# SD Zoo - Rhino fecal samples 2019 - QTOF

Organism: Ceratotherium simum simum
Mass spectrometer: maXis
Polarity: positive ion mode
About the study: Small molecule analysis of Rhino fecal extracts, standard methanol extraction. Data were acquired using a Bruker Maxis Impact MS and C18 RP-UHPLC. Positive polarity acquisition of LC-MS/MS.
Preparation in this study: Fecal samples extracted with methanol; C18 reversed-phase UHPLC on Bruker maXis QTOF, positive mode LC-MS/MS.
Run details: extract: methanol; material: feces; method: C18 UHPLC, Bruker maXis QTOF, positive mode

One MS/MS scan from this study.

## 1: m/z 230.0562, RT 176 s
132.045/999 <C8H6NO+ (C3H2N2O2 lost)>
133.049/85
157.039/87 <C9H5N2O+ (C2H3NO2 lost)>
159.055/150 <C9H7N2O+ (C2HNO2 lost)>
187.051/847 <C10H7N2O2+ (HNCO lost)>
188.053/135
213.032/121
214.037/49
230.056/173 <C11H8N3O3+ (precursor)>
ID: Likely formula C11H7N3O3 ([M+H]+, ion C11H8N3O3+). (p = 0.97).
Structure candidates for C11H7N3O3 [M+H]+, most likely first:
  8-hydroxy-1H-pyrimido[4,5-b]quinoline-2,4-dione, O=c1[nH]c(=O)c2cc3ccc(O)cc3nc2[nH]1 (19%)
  not listed (81%)
